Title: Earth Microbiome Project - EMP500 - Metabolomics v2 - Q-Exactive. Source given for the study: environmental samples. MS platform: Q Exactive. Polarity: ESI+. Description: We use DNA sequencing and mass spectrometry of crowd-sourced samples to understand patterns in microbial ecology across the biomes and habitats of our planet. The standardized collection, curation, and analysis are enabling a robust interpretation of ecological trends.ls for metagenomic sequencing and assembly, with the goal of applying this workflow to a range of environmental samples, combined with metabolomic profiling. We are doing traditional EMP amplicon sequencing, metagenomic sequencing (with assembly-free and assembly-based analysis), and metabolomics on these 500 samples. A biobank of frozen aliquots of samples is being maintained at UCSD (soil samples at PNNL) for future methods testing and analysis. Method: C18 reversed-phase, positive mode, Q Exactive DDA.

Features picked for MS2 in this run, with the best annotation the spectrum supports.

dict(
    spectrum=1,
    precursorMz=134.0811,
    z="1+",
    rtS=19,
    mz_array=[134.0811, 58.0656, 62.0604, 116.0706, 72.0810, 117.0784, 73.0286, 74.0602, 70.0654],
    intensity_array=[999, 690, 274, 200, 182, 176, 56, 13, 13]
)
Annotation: The ion is C5H12NO3+.
Peaks: m/z 58.0656 C3H8N+ (loss of C2H4O3); m/z 62.0604 C2H8NO+ (loss of C3H4O2); m/z 72.0810 C4H10N+ (loss of CH2O3); m/z 73.0286 C3H5O2+ (loss of C2H7NO); m/z 116.0706 C5H10NO2+ (loss of H2O); m/z 134.0811 precursor

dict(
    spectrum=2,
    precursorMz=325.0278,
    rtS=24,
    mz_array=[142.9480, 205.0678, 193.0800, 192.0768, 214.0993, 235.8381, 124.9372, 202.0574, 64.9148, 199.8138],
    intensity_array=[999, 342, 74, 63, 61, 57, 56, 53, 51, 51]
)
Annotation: Unknown.

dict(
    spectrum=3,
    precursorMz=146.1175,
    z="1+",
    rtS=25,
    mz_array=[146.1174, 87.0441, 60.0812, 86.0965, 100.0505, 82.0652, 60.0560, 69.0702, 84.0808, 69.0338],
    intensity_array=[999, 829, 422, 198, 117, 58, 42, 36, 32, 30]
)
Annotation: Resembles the [M]+ spectrum of Carnitine (C[N+](C)(C)CC(O)CC(=O)O, m/z 162.1125); the precursor differs by -O. (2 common, 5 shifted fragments) Ion formula C7H16NO2+. Treat the relationship as a lead only.
Peaks: m/z 60.0812 C3H10N+ (loss of C4H6O2); m/z 69.0338 C4H5O+ (loss of C3H11NO); m/z 82.0652 C5H8N+ (loss of C2H8O2); m/z 86.0965 C5H12N+ (loss of C2H4O2); m/z 87.0441 C4H7O2+ (loss of C3H9N); m/z 146.1174 precursor

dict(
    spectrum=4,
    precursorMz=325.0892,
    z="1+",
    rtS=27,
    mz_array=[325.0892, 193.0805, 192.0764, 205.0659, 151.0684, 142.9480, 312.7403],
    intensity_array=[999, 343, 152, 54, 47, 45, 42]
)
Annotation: Not annotated.

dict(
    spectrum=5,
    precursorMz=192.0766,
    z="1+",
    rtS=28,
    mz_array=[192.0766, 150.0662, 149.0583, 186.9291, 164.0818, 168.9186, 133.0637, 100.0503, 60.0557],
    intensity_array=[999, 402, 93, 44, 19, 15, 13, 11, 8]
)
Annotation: The ion is C9H10N3O2+.
Peaks: m/z 149.0583 C7H7N3O+•; m/z 150.0662 C7H8N3O+ (loss of C2H2O); m/z 164.0818 C8H10N3O+ (loss of CO); m/z 192.0766 precursor

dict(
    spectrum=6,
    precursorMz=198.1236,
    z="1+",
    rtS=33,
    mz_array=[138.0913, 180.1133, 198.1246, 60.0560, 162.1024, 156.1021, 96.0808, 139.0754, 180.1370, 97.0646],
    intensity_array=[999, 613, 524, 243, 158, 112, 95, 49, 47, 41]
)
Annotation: The ion is C9H16N3O2+.
Peaks: m/z 96.0808 C6H10N+ (loss of C3H6N2O2); m/z 97.0646 C6H9O+ (loss of C3H7N3O); m/z 138.0913 C8H12NO+ (loss of CH4N2O); m/z 139.0754 C8H11O2+ (loss of CH5N3); m/z 156.1021 C8H14NO2+ (loss of CH2N2); m/z 162.1024 C9H12N3+ (loss of 2 H2O); m/z 180.1133 C9H14N3O+ (loss of H2O); m/z 198.1246 precursor

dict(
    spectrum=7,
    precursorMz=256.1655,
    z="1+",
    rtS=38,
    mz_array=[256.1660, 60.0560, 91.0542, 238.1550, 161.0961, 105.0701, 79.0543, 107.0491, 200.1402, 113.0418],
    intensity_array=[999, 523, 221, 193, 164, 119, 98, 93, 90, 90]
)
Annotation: Best ion formula, uncertain: C12H22N3O3+.
Peaks: m/z 79.0543 C6H7+ (loss of C6H15N3O3); m/z 91.0542 C7H7+ (loss of C5H15N3O3); m/z 105.0701 C8H9+ (loss of C4H13N3O3); m/z 107.0491 C7H7O+ (loss of C5H15N3O2); m/z 161.0961 C11H13O+ (loss of CH9N3O2); m/z 200.1402 C9H18N3O2+ (loss of C3H4O); m/z 238.1550 C12H20N3O2+ (loss of H2O); m/z 256.1660 precursor

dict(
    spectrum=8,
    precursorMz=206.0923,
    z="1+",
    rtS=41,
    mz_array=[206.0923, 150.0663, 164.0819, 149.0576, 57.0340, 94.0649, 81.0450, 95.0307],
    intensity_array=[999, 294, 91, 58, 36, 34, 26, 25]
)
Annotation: Ion C10H12N3O2+, likely [M+H]+ of C10H11N3O2; structure open.
Peaks: m/z 57.0340 C3H5O+ (loss of C7H7N3O); m/z 81.0450 C4H5N2+ (loss of C6H7NO2); m/z 94.0649 C6H8N+ (loss of C4H4N2O2); m/z 149.0576 C7H7N3O+•; m/z 150.0663 C7H8N3O+ (loss of C3H4O); m/z 164.0819 C8H10N3O+ (loss of C2H2O); m/z 206.0923 precursor

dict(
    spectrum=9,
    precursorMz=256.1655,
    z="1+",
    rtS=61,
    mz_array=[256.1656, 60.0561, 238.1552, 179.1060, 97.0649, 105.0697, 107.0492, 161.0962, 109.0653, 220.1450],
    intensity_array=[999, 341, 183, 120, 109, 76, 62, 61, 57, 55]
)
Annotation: The ion is C12H22N3O3+.
Peaks: m/z 97.0649 C6H9O+ (loss of C6H13N3O2); m/z 105.0697 C8H9+ (loss of C4H13N3O3); m/z 107.0492 C7H7O+ (loss of C5H15N3O2); m/z 109.0653 C7H9O+ (loss of C5H13N3O2); m/z 161.0962 C11H13O+ (loss of CH9N3O2); m/z 179.1060 C11H15O2+ (loss of CH7N3O); m/z 220.1450 C12H18N3O+ (loss of 2 H2O); m/z 238.1552 C12H20N3O2+ (loss of H2O); m/z 256.1656 precursor

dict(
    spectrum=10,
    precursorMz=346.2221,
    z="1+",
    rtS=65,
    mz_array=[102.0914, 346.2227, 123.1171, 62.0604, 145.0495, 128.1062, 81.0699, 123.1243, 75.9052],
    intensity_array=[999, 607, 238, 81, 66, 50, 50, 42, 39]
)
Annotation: Ion C17H32NO6+, likely [M+H]+ of C17H31NO6; structure open.
Ranked candidates for C17H31NO6 [M+H]+: CC1(C)CC(OC(=O)CCC(=O)OCCO)CC(C)(C)N1CCO (in silico): 0.16; CC1(C)CC(OCCOC(=O)CCC(=O)O)CC(C)(C)N1CCO (in silico): 0.05; other: 0.79
Peaks: m/z 62.0604 C2H8NO+; m/z 81.0699 C6H9+; m/z 102.0914 C5H12NO+; m/z 123.1171 C9H15+; m/z 128.1062 C7H14NO+; m/z 145.0495 C6H9O4+; m/z 346.2227 precursor

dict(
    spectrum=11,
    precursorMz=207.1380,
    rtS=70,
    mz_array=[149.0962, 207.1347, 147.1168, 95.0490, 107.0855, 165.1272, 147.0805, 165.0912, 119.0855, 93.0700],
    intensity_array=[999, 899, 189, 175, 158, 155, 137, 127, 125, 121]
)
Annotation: No annotation.

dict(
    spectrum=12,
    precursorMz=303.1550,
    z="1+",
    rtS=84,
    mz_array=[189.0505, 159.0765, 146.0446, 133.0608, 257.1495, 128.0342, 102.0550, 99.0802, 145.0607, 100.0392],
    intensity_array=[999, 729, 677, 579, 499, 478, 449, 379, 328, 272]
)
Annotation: Ion C13H23N2O6+, likely [M+H]+ of C13H22N2O6; structure open. Class: Carboxylic acids and derivatives.
Ranked candidates for C13H22N2O6 [M+H]+: CCCCCC(=O)CC(NC(CC(N)=O)C(=O)O)C(=O)O (in silico): 0.19; other: 0.81
Peaks: m/z 99.0802 C6H11O+; m/z 100.0392 C4H6NO2+; m/z 102.0550 C4H8NO2+; m/z 128.0342 C5H6NO3+ (loss of C8H17NO3); m/z 133.0608 C4H9N2O3+ (loss of C9H14O3); m/z 145.0607 C5H9N2O3+ (loss of C8H14O3); m/z 146.0446 C5H8NO4+ (loss of C8H15NO2); m/z 159.0765 C6H11N2O3+ (loss of C7H12O3); m/z 189.0505 C6H9N2O5+ (loss of C7H14O); m/z 257.1495 C12H21N2O4+ (loss of CH2O2)

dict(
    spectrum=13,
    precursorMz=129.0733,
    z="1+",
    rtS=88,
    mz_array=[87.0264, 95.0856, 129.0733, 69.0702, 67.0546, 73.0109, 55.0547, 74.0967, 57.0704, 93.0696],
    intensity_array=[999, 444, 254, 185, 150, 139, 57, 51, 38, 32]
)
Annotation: The ion is C7H13S+.
Peaks: m/z 55.0547 C4H7+ (loss of C3H6S); m/z 67.0546 C5H7+ (loss of C2H6S); m/z 69.0702 C5H9+ (loss of C2H4S); m/z 73.0109 C3H5S+ (loss of C4H8); m/z 87.0264 C4H7S+ (loss of C3H6); m/z 95.0856 C7H11+ (loss of H2S); m/z 129.0733 precursor

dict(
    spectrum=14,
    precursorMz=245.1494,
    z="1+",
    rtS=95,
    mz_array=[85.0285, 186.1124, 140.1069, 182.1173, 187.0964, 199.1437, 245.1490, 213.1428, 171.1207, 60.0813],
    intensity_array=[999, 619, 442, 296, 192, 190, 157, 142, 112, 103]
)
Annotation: Ion C11H21N2O4+, likely [M+H]+ of C11H20N2O4; structure open. Class: Carboxylic acids and derivatives.
Peaks: m/z 60.0813 C3H10N+ (loss of C8H11NO4); m/z 85.0285 C4H5O2+ (loss of C7H16N2O2); m/z 140.1069 C8H14NO+ (loss of C3H7NO3); m/z 182.1173 C10H16NO2+ (loss of CH5NO2); m/z 186.1124 C9H16NO3+ (loss of C2H5NO); m/z 187.0964 C9H15O4+ (loss of C2H6N2); m/z 199.1437 C10H19N2O2+ (loss of CH2O2); m/z 245.1490 precursor

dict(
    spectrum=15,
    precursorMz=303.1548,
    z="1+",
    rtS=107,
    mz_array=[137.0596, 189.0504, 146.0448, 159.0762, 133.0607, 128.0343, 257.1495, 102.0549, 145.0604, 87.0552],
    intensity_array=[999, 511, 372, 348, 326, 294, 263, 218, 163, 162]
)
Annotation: The ion is C13H23N2O6+. Class: Carboxylic acids and derivatives.
Peaks: m/z 87.0552 C3H7N2O+; m/z 102.0549 C4H8NO2+; m/z 128.0343 C5H6NO3+ (loss of C8H17NO3); m/z 133.0607 C4H9N2O3+ (loss of C9H14O3); m/z 137.0596 C8H9O2+ (loss of C5H14N2O4); m/z 145.0604 C5H9N2O3+ (loss of C8H14O3); m/z 146.0448 C5H8NO4+ (loss of C8H15NO2); m/z 159.0762 C6H11N2O3+ (loss of C7H12O3); m/z 189.0504 C6H9N2O5+ (loss of C7H14O); m/z 257.1495 C12H21N2O4+ (loss of CH2O2)

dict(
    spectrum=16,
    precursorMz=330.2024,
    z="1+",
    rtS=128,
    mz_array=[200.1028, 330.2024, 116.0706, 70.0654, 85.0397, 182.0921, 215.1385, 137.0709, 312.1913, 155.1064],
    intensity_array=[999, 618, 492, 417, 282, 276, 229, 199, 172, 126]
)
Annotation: The ion is C15H28N3O5+. Class: Carboxylic acids and derivatives.
Peaks: m/z 70.0654 C4H8N+; m/z 85.0397 C3H5N2O+; m/z 116.0706 C5H10NO2+; m/z 137.0709 C7H9N2O+ (loss of C8H19NO4); m/z 155.1064 C9H15O2+ (loss of C6H13N3O3); m/z 182.0921 C8H12N3O2+ (loss of C7H16O3); m/z 200.1028 C8H14N3O3+ (loss of C7H14O2); m/z 215.1385 C10H19N2O3+ (loss of C5H9NO2); m/z 312.1913 C15H26N3O4+ (loss of H2O); m/z 330.2024 precursor

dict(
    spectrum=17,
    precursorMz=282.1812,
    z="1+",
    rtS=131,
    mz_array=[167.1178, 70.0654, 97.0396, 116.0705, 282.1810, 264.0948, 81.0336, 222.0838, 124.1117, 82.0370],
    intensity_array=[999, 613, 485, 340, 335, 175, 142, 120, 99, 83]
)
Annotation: Best ion formula, uncertain: C14H24N3O3+.
Peaks: m/z 70.0654 C4H8N+; m/z 81.0336 C5H5O+; m/z 97.0396 C4H5N2O+ (loss of C10H19NO2); m/z 116.0705 C5H10NO2+ (loss of C9H14N2O); m/z 124.1117 C8H14N+ (loss of C6H10N2O3); m/z 167.1178 C9H15N2O+ (loss of C5H9NO2); m/z 282.1810 precursor

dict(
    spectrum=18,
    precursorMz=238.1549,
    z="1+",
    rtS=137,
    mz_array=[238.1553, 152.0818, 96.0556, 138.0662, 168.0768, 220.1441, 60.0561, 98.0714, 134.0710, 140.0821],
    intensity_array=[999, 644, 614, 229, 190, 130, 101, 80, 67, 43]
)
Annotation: Ion C12H20N3O2+, likely [M+H]+ of C12H19N3O2; structure open.
Peaks: m/z 96.0556 C4H6N3+ (loss of C8H14O2); m/z 98.0714 C4H8N3+ (loss of C8H12O2); m/z 134.0710 C7H8N3+ (loss of C5H12O2); m/z 138.0662 C6H8N3O+ (loss of C6H12O); m/z 140.0821 C6H10N3O+ (loss of C6H10O); m/z 152.0818 C7H10N3O+ (loss of C5H10O); m/z 168.0768 C7H10N3O2+ (loss of C5H10); m/z 220.1441 C12H18N3O+ (loss of H2O); m/z 238.1553 precursor

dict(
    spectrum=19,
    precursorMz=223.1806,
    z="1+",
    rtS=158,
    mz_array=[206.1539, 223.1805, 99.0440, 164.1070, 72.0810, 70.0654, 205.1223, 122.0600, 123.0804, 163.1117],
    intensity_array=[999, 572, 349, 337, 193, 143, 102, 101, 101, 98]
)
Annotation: Ion C13H23N2O+, likely [M+H]+ of C13H22N2O; structure open.
Peaks: m/z 70.0654 C4H8N+ (loss of C9H15NO); m/z 72.0810 C4H10N+ (loss of C9H13NO); m/z 122.0600 C7H8NO+ (loss of C6H15N); m/z 123.0804 C8H11O+ (loss of C5H12N2); m/z 163.1117 C11H15O+ (loss of C2H8N2); m/z 164.1070 C10H14NO+ (loss of C3H9N); m/z 206.1539 C13H20NO+ (loss of NH3); m/z 223.1805 precursor

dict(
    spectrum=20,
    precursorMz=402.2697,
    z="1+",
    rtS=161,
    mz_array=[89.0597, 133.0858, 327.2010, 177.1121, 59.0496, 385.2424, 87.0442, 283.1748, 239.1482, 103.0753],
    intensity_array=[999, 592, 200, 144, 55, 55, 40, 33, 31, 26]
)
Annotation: Ion C17H40NO9+, likely [M+NH4]+ of C17H36O9; structure open. Class: Organooxygen compounds.
Ranked candidates for C17H36O9 [M+NH4]+: COCCOCCOCCOCCOCCOCCOCCOCCO: 0.23; OCCOCCOCCOCCCOCCOCCOCCOCCO (in silico): 0.06; OCCOCCOCCCOCCOCCOCCOCCOCCO (in silico): 0.03; other: 0.68
Peaks: m/z 59.0496 C3H7O+; m/z 87.0442 C4H7O2+; m/z 89.0597 C4H9O2+; m/z 133.0858 C6H13O3+; m/z 177.1121 C8H17O4+; m/z 327.2010 C14H31O8+ (loss of C3H9NO); m/z 385.2424 C17H37O9+ (loss of NH3)

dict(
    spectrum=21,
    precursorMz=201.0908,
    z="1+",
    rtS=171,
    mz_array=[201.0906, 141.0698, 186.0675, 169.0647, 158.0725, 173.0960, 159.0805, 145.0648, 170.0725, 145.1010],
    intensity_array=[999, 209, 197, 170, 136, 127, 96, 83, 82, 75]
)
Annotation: The ion is C13H13O2+.
Peaks: m/z 141.0698 C11H9+ (loss of C2H4O2); m/z 145.0648 C10H9O+ (loss of C3H4O); m/z 145.1010 C11H13+ (loss of C2O2); m/z 158.0725 C11H10O+•; m/z 159.0805 C11H11O+ (loss of C2H2O); m/z 169.0647 C12H9O+ (loss of CH4O); m/z 170.0725 C12H10O+•; m/z 173.0960 C12H13O+ (loss of CO); m/z 186.0675 C12H10O2+•; m/z 201.0906 precursor

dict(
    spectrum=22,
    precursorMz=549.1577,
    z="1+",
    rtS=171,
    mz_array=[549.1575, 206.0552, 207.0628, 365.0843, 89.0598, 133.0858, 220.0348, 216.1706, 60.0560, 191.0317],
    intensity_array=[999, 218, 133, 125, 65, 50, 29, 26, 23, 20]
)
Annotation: Ion C24H30NaO13+, likely [M+Na]+ of C24H30O13; structure open. Class: Tannins.
Ranked candidates for C24H30O13 [M+Na]+: COc1cc(C(=O)OCC2OC(Oc3c(OC)cc(CO)cc3OC)C(O)C(O)C2O)cc(OC)c1O (in silico): 0.20; other: 0.80
Peaks: m/z 89.0598 C4H9O2+; m/z 133.0858 C6H13O3+; m/z 191.0317 C8H8NaO4+; m/z 206.0552 C9H11NaO4+•; m/z 207.0628 C9H12NaO4+; m/z 220.0348 C9H9NaO5+•; m/z 365.0843 C15H18NaO9+ (loss of C9H12O4); m/z 549.1575 precursor

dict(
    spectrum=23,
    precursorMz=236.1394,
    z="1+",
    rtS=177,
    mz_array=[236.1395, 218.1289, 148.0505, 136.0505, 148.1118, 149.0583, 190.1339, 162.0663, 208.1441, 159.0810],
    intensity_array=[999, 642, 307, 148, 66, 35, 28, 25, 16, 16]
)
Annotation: The ion is C12H18N3O2+.
Peaks: m/z 136.0505 C6H6N3O+ (loss of C6H12O); m/z 148.0505 C7H6N3O+ (loss of C5H12O); m/z 148.1118 C10H14N+ (loss of C2H4N2O2); m/z 190.1339 C11H16N3+ (loss of CH2O2); m/z 218.1289 C12H16N3O+ (loss of H2O); m/z 236.1395 precursor

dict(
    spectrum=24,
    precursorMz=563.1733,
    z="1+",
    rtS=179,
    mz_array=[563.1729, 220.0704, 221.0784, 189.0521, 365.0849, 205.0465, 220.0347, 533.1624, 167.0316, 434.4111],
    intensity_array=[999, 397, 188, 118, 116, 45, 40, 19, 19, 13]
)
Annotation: Ion C25H32NaO13+, likely [M+Na]+ of C25H32O13; structure open. Class: Tannins.
Peaks: m/z 167.0316 C6H8NaO4+; m/z 189.0521 C9H10NaO3+; m/z 205.0465 C9H10NaO4+; m/z 220.0704 C10H13NaO4+•; m/z 221.0784 C10H14NaO4+; m/z 365.0849 C15H18NaO9+ (loss of C10H14O4); m/z 533.1624 C24H30NaO12+ (loss of CH2O); m/z 563.1729 precursor

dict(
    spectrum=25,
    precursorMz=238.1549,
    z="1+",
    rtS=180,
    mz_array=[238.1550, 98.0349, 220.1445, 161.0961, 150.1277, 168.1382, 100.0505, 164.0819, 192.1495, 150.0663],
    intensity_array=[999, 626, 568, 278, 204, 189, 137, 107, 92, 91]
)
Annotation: Ion C12H20N3O2+, likely [M+H]+ of C12H19N3O2; structure open.
Peaks: m/z 98.0349 C3H4N3O+ (loss of C9H16O); m/z 100.0505 C3H6N3O+ (loss of C9H14O); m/z 150.0663 C7H8N3O+ (loss of C5H12O); m/z 150.1277 C10H16N+ (loss of C2H4N2O2); m/z 161.0961 C11H13O+ (loss of CH7N3O); m/z 164.0819 C8H10N3O+ (loss of C4H10O); m/z 168.1382 C10H18NO+ (loss of C2H2N2O); m/z 192.1495 C11H18N3+ (loss of CH2O2); m/z 220.1445 C12H18N3O+ (loss of H2O); m/z 238.1550 precursor

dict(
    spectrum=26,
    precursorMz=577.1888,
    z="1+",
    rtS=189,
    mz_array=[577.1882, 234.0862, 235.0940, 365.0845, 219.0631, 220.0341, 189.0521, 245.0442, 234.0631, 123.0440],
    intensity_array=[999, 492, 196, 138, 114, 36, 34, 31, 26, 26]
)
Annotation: Ion C26H34NaO13+, likely [M+Na]+ of C26H34O13; structure open.
Ranked candidates for C26H34O13 [M+Na]+: COc1cc(C(=O)OCC2OC(Oc3c(OC)cc(CCCO)cc3OC)C(O)C(O)C2O)cc(OC)c1O (in silico): 0.20; other: 0.80
Peaks: m/z 123.0440 C7H7O2+; m/z 189.0521 C9H10NaO3+; m/z 219.0631 C10H12NaO4+; m/z 234.0862 C11H15NaO4+•; m/z 235.0940 C11H16NaO4+; m/z 245.0442 C13H9O5+; m/z 365.0845 C15H18NaO9+; m/z 577.1882 precursor

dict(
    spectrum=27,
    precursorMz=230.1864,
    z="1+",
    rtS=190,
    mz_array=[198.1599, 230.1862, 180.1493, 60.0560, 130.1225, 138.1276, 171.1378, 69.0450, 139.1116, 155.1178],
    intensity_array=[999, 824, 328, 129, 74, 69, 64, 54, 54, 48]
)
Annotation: The ion is C11H24N3O2+.
Peaks: m/z 69.0450 C3H5N2+ (loss of C8H19NO2); m/z 130.1225 C7H16NO+ (loss of C4H8N2O); m/z 138.1276 C9H16N+ (loss of C2H8N2O2); m/z 139.1116 C9H15O+ (loss of C2H9N3O); m/z 155.1178 C8H15N2O+ (loss of C3H9NO); m/z 171.1378 C10H19O2+ (loss of CH5N3); m/z 180.1493 C10H18N3+ (loss of CH6O2); m/z 198.1599 C10H20N3O+ (loss of CH4O); m/z 230.1862 precursor

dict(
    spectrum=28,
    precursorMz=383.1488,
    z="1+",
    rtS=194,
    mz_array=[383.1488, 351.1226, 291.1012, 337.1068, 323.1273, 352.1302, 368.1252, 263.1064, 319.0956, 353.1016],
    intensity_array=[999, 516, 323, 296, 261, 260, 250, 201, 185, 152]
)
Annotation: The ion is C22H23O6+.
Peaks: m/z 263.1064 C18H15O2+ (loss of C4H8O4); m/z 291.1012 C19H15O3+ (loss of C3H8O3); m/z 319.0956 C20H15O4+ (loss of C2H8O2); m/z 323.1273 C20H19O4+ (loss of C2H4O2); m/z 337.1068 C20H17O5+ (loss of C2H6O); m/z 351.1226 C21H19O5+ (loss of CH4O); m/z 352.1302 C21H20O5+•; m/z 353.1016 C20H17O6+ (loss of C2H6); m/z 368.1252 C21H20O6+•; m/z 383.1488 precursor

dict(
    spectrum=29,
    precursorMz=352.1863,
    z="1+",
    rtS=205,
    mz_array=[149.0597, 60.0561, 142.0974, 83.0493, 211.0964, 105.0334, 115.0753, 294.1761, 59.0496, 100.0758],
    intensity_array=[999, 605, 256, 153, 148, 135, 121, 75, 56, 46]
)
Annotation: Best ion formula, uncertain: C17H26N3O5+. Class: Benzene and substituted derivatives.
Peaks: m/z 59.0496 C3H7O+; m/z 83.0493 C5H7O+; m/z 100.0758 C5H10NO+; m/z 105.0334 C7H5O+; m/z 115.0753 C6H11O2+; m/z 142.0974 C6H12N3O+; m/z 149.0597 C9H9O2+; m/z 211.0964 C11H15O4+ (loss of C6H11N3O)

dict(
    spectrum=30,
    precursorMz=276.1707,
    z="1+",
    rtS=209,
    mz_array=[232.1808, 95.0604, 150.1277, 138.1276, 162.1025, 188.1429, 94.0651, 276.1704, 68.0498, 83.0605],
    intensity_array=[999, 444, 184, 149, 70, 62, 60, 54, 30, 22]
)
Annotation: The ion is C15H22N3O2+.
Ranked candidates for C15H21N3O2 [M+H]+: CCCCCc1cccn1C(Cc1cnc[nH]1)C(=O)O (in silico): 0.12; other: 0.88
Peaks: m/z 94.0651 C6H8N+ (loss of C9H14N2O2); m/z 95.0604 C5H7N2+ (loss of C10H15NO2); m/z 138.1276 C9H16N+ (loss of C6H6N2O2); m/z 150.1277 C10H16N+ (loss of C5H6N2O2); m/z 162.1025 C9H12N3+ (loss of C6H10O2); m/z 188.1429 C13H18N+ (loss of C2H4N2O2); m/z 232.1808 C14H22N3+ (loss of CO2); m/z 276.1704 precursor
